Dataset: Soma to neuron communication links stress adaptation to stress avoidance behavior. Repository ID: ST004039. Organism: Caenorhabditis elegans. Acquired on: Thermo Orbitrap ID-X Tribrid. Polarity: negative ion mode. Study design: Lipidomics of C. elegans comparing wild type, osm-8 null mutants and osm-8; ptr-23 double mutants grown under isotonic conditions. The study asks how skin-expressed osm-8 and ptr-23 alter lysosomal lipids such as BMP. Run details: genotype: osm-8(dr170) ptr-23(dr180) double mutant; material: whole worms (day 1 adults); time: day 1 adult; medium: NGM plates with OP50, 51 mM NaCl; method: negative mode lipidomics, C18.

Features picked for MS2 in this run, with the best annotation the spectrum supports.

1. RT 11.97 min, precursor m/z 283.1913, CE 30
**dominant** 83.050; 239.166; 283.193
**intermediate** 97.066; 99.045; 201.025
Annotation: Composition C16H27O4-; not identified further.
Annotated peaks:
83.050: C5H7O-
97.066: C6H9O-
99.045: C5H7O2-
239.166: C14H23O3- (C2H4O lost)
283.193: precursor

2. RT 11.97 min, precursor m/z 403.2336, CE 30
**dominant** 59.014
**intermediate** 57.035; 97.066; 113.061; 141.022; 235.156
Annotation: Composition C20H35O8-; not identified further.
Annotated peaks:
57.035: C3H5O-
59.014: C2H3O2-
97.066: C6H9O-
113.061: C6H9O2-

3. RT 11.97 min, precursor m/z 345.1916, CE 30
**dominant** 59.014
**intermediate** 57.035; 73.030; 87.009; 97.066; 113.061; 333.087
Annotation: Composition C17H29O7-; not identified further.
Annotated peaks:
57.035: C3H5O-
59.014: C2H3O2-
73.030: C3H5O2-
87.009: C3H3O3-
97.066: C6H9O-
113.061: C6H9O2-

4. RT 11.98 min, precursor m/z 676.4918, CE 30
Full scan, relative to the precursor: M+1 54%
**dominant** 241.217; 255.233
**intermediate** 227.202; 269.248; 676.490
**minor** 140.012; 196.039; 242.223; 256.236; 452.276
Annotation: PE 31:0, C36H72NO8P, [M-H]-; phosphatidylethanolamine by its class-specific fragments.
Annotated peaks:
140.012: C2H7NO4P-
227.202: C14H27O2-
241.217: C15H29O2-
255.233: C16H31O2-
269.248: C17H33O2-
676.490: precursor

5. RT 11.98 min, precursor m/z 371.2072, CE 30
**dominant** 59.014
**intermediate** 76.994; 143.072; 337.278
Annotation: Composition C19H31O7-; not identified further.
Annotated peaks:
59.014: C2H3O2-
143.072: C7H11O3-

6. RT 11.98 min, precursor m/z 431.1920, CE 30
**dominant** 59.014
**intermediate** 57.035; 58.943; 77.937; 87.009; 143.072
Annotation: Composition C20H31O10-; not identified further.
Annotated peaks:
57.035: C3H5O-
59.014: C2H3O2-
87.009: C3H3O3-
143.072: C7H11O3-

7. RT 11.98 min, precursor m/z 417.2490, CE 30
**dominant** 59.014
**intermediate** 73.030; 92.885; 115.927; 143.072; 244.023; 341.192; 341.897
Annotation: Composition C21H37O8-; not identified further.
Annotated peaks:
59.014: C2H3O2-
73.030: C3H5O2-
143.072: C7H11O3-

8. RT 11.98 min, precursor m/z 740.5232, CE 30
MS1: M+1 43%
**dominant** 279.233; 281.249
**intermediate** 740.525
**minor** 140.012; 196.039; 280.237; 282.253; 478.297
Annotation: Head-group and chain ions give phosphatidylethanolamine: PE 18:1_18:2, C41H76NO8P, [M-H]-.
Annotated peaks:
279.233: C18H31O2-
281.249: C18H33O2-
740.525: precursor

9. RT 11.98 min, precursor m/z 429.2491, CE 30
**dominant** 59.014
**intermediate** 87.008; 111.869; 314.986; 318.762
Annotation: Composition C22H37O8-; not identified further.
Annotated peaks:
59.014: C2H3O2-
87.008: C3H3O3-

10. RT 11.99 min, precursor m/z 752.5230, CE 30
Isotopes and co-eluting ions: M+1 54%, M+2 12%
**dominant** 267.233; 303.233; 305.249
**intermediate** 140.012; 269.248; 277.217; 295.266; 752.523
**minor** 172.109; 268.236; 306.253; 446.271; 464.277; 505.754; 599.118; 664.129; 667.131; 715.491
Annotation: Lipid: PE 17:1_20:3 (C42H76NO8P, [M-H]-).
Annotated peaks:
140.012: C2H7NO4P-
267.233: C17H31O2-
269.248: C17H33O2-
277.217: C18H29O2-
303.233: C20H31O2-
305.249: C20H33O2-
464.277: C22H43NO7P-
752.523: precursor

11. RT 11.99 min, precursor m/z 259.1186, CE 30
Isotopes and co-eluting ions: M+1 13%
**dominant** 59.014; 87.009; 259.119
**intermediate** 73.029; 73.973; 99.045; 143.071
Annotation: Composition C12H19O6-; not identified further.
Annotated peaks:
59.014: C2H3O2-
73.029: C3H5O2-
87.009: C3H3O3-
99.045: C5H7O2-
143.071: C7H11O3-
259.119: precursor

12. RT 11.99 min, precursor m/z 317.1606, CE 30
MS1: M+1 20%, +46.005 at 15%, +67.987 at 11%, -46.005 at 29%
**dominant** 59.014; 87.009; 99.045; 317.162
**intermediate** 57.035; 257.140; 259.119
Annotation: Composition C15H25O7-; not identified further.
Annotated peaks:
57.035: C3H5O-
59.014: C2H3O2-
87.009: C3H3O3-
99.045: C5H7O2-
257.140: C13H21O5- (C2H4O2 lost)
259.119: C12H19O6- (C3H6O lost)
317.162: precursor
